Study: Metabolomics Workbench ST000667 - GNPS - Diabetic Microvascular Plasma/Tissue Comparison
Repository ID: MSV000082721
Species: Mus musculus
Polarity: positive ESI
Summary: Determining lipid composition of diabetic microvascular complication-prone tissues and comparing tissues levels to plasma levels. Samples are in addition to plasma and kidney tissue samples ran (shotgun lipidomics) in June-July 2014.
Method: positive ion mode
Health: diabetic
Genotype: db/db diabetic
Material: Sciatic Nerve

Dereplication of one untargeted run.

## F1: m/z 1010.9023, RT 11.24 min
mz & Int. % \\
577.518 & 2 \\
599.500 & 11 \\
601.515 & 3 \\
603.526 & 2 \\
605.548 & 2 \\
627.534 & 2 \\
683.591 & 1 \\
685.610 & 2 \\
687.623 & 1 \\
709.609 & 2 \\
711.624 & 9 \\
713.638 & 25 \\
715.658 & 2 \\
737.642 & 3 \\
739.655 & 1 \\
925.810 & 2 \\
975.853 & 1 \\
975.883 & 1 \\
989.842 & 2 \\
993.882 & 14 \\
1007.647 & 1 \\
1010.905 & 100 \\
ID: Lipid: TG 62:5 (C65H116O6, [M+NH4]+). Sum composition; the individual chains are not resolved.
Assigned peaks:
577.518 C37H69O4+
605.548 C39H73O4+
627.534 C41H71O4+
685.610 C45H81O4+
709.609 C47H81O4+
715.658 C47H87O4+
737.642 C49H85O4+
993.882 C65H117O6+
1010.905 precursor

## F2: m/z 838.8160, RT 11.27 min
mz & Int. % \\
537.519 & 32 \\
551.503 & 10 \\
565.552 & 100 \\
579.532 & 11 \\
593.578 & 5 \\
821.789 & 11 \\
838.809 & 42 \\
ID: Tentative composition C53H108NO5+.
Assigned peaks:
565.552 C37H73O3+

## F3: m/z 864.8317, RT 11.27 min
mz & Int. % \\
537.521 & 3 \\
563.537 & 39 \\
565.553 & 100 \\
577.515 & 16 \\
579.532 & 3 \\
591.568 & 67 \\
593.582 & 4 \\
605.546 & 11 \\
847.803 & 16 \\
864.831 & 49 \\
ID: Tentative composition C55H110NO5+.
Assigned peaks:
563.537 C37H71O3+
565.553 C37H73O3+
591.568 C39H75O3+
864.831 precursor

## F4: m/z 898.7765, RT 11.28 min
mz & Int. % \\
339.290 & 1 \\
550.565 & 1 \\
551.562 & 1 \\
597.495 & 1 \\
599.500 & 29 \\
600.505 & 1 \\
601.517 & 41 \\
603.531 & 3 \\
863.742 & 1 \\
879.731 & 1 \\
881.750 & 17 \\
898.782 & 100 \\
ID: Ion formula C57H104NO6+; adduct and structure open. (p = 0.99).
Assigned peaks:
599.500 C39H67O4+
601.517 C39H69O4+
898.782 precursor

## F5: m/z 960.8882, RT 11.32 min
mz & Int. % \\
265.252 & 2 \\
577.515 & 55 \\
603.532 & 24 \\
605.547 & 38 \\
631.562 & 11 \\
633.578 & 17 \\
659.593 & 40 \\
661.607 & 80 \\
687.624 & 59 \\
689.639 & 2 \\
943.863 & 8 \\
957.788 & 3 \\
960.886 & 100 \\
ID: triacylglycerol; TG 58:2; C61H114O6; [M+NH4]+. Sum composition; the individual chains are not resolved.
Assigned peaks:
603.532 C39H71O4+
631.562 C41H75O4+
960.886 precursor

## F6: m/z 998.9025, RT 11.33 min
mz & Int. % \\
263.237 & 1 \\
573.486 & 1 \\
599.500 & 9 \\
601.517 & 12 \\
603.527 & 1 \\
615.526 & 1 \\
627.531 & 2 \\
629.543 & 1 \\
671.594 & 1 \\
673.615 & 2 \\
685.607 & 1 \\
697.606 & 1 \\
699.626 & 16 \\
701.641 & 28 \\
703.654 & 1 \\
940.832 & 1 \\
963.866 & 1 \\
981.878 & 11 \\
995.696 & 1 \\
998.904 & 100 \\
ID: Formula only (level 4): ion C64H120NO6+; adduct uncertain.
Assigned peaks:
601.517 C39H69O4+
673.615 C44H81O4+
699.626 C46H83O4+
701.641 C46H85O4+
998.904 precursor

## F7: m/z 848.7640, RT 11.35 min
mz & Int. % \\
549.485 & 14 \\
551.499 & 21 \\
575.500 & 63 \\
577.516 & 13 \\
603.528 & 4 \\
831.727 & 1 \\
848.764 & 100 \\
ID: Lipid: TG 50:2 (C53H98O6, [M+NH4]+). Sum composition; the individual chains are not resolved.
Assigned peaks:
549.485 C35H65O4+
575.500 C37H67O4+
577.516 C37H69O4+
848.764 precursor

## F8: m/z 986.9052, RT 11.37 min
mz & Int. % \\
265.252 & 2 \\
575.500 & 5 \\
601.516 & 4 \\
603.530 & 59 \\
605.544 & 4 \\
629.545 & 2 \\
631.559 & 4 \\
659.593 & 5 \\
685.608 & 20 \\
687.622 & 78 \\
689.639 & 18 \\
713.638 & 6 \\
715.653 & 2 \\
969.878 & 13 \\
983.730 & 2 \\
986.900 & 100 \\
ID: Lipid: TG 60:3 (C63H116O6, [M+NH4]+).
Assigned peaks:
601.516 C39H69O4+

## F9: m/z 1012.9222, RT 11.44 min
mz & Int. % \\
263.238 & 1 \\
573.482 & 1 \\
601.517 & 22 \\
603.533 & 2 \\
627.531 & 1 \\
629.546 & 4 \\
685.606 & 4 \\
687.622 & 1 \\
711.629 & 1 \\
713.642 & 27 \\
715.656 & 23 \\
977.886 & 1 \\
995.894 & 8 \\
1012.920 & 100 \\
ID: Ion formula C65H122NO6+; adduct and structure open. Likely class: Glycerolipids. (p = 1.00).
Assigned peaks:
601.517 C39H69O4+
603.533 C39H71O4+
685.606 C44H79NO4+•
713.642 C47H85O4+
715.656 C47H87O4+
1012.920 precursor

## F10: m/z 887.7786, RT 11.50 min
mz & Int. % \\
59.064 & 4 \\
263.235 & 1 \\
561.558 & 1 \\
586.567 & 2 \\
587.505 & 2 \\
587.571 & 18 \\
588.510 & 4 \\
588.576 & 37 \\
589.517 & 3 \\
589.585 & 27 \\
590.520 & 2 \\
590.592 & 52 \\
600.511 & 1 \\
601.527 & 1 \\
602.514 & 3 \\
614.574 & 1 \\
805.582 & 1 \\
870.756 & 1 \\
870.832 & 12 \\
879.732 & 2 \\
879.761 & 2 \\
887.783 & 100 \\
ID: Ion formula C55H103N2O6+; adduct and structure open. Another ion of the same compound would help confirm this. (p = 0.94).
Assigned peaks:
587.571 C35H75N2O4+
588.576 C39H74NO2+
590.592 C39H76NO2+
602.514 C38H68NO4+
887.783 precursor

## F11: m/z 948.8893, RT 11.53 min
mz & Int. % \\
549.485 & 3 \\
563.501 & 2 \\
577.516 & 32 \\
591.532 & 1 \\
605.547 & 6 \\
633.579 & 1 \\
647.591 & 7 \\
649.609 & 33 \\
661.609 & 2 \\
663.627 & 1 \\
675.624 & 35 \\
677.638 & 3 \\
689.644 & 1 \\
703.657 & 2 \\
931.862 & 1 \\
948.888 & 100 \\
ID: triacylglycerol; TG 57:1; C60H114O6; [M+NH4]+. Sum composition; the individual chains are not resolved.
Assigned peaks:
549.485 C35H65O4+
563.501 C36H67O4+
577.516 C37H69O4+
703.657 C46H87O4+
948.888 precursor

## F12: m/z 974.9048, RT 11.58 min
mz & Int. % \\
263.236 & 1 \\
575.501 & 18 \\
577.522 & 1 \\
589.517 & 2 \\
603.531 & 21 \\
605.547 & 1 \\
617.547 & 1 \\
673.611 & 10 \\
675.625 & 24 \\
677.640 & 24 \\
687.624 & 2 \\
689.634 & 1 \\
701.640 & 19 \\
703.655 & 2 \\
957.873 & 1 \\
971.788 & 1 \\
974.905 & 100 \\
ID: [M+NH4]+ of TG 59:2, C62H116O6 (rule-based lipid annotation).
Assigned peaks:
575.501 C37H67O4+
589.517 C38H69O4+
673.611 C44H81O4+
675.625 C44H83O4+
974.905 precursor

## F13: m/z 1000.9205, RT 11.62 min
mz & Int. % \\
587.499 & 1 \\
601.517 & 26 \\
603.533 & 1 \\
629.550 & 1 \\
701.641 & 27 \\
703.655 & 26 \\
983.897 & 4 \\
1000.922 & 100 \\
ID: Lipid: TG 61:3 (C64H118O6, [M+NH4]+).
Assigned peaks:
601.517 C39H69O4+
701.641 C46H85O4+
983.897 C64H119O6+
1000.922 precursor

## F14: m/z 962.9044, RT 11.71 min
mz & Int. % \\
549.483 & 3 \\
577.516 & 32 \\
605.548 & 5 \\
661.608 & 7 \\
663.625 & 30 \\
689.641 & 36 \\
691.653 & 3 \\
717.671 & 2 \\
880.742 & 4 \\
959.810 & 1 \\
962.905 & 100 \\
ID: [M+NH4]+ of TG 58:1, C61H116O6 (rule-based lipid annotation).
Assigned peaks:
577.516 C37H69O4+
605.548 C39H73O4+
663.625 C43H83O4+
689.641 C45H85O4+
962.905 precursor

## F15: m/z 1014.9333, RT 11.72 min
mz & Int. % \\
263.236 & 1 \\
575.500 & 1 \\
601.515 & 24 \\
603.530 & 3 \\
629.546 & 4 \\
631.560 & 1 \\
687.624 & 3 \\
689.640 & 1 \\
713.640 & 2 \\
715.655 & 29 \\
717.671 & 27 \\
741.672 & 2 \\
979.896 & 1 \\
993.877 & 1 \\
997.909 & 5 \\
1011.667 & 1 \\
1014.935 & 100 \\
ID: Lipid: TG 62:3 (C65H120O6, [M+NH4]+).
Assigned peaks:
575.500 C37H67O4+
741.672 C49H89O4+
1014.935 precursor

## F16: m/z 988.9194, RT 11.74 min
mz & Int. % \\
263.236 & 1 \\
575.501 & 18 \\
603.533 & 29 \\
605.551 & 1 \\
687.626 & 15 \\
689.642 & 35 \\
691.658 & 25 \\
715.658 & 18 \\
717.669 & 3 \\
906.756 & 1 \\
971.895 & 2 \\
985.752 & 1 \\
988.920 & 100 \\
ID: Level 3: TG 60:2 | C63H118O6 | [M+NH4]+. Sum composition; the individual chains are not resolved.
Assigned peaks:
575.501 C37H67O4+
603.533 C39H71O4+
687.626 C45H83O4+
689.642 C45H85O4+
691.658 C45H87O4+
715.658 C47H87O4+
971.895 C63H119O6+
988.920 precursor

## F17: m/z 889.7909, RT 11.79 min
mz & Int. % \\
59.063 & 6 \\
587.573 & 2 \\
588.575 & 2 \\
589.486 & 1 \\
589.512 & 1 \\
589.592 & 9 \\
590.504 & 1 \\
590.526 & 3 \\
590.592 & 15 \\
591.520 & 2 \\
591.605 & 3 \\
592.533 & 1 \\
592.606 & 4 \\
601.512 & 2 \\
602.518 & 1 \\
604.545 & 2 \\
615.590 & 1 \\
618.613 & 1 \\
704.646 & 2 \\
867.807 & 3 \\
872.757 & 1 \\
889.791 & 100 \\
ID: No annotation.

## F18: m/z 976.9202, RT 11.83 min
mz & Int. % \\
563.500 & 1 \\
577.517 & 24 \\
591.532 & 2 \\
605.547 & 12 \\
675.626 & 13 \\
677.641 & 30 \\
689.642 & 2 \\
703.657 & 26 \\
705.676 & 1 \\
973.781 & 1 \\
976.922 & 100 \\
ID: [M+NH4]+ of TG 59:1, C62H118O6 (rule-based lipid annotation).
Assigned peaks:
577.517 C37H69O4+
591.532 C38H71O4+
605.547 C39H73O4+
675.626 C44H83O4+
677.641 C44H85O4+
689.642 C45H85O4+
703.657 C46H87O4+
976.922 precursor

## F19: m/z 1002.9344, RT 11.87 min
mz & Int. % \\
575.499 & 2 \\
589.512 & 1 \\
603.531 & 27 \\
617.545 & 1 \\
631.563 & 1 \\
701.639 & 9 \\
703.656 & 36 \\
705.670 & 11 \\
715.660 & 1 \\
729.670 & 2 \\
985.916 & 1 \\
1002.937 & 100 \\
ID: Lipid: TG 61:2 (C64H120O6, [M+NH4]+).
Assigned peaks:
603.531 C39H71O4+
703.656 C46H87O4+
1002.937 precursor

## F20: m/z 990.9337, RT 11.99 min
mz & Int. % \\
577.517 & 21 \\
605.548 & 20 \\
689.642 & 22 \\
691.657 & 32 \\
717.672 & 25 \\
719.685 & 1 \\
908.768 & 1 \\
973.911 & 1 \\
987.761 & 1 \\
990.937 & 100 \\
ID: triacylglycerol; TG 60:1; C63H120O6; [M+NH4]+. Only the total of carbons and double bonds is known.
Assigned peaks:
577.517 C37H69O4+
605.548 C39H73O4+
689.642 C45H85O4+
691.657 C45H87O4+
717.672 C47H89O4+
990.937 precursor

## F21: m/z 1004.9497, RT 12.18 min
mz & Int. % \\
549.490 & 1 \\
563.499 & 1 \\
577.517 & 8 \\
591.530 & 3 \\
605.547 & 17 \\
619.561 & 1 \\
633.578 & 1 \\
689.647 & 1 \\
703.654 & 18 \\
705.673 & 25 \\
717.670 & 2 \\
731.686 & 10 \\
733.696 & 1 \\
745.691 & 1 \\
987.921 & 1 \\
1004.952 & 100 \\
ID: Lipid: TG 61:1 (C64H122O6, [M+NH4]+).
Assigned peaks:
577.517 C37H69O4+
605.547 C39H73O4+
689.647 C45H85O4+
705.673 C46H89O4+
1004.952 precursor

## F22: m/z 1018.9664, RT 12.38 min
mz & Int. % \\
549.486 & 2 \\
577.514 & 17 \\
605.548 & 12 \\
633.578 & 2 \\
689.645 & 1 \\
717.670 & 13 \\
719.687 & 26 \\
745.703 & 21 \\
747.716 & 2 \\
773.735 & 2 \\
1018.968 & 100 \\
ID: Lipid: TG 62:1 (C65H124O6, [M+NH4]+). Only the total of carbons and double bonds is known.
Assigned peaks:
605.548 C39H73O4+
689.645 C45H85O4+
719.687 C47H91O4+
745.703 C49H93O4+
773.735 C51H97O4+
1018.968 precursor

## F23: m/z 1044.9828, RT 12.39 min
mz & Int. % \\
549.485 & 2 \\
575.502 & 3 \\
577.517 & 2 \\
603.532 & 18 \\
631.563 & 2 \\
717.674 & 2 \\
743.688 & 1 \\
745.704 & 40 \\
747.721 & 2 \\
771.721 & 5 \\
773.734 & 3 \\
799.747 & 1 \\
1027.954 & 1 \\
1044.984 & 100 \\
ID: Tentative composition C67H130NO6+.
Assigned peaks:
575.502 C37H67O4+
577.517 C37H69O4+
603.532 C39H71O4+
631.563 C41H75O4+
717.674 C47H89O4+
745.704 C49H93O4+
747.721 C49H95O4+
771.721 C51H95O4+
773.734 C51H97O4+
1044.984 precursor

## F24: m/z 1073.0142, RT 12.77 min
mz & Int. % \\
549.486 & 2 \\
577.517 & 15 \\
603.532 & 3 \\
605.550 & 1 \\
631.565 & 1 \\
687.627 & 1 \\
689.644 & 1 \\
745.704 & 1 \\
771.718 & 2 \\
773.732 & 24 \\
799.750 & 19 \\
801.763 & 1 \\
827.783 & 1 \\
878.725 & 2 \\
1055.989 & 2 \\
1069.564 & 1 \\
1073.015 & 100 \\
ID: Ion formula C69H134NO6+; adduct and structure open. Likely class: Glycerolipids. (p = 0.94).
Assigned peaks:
603.532 C39H71O4+
605.550 C39H73O4+
771.718 C51H95O4+
773.732 C50H95NO4+•
799.750 C53H99O4+
827.783 C55H103O4+
1055.989 C69H131O6+
1073.015 precursor

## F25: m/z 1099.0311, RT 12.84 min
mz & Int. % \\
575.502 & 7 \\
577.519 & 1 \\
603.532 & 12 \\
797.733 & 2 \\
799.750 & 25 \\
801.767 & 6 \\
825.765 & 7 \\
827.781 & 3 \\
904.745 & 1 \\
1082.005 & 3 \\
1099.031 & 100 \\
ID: Ion C71H136NO6+, likely [M+NH4]+ of C71H132O6; structure open. (p = 0.99).
Assigned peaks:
799.750 C53H99O4+
801.767 C53H101O4+
825.765 C55H101O4+
827.781 C55H103O4+
1082.005 C71H133O6+
1099.031 precursor
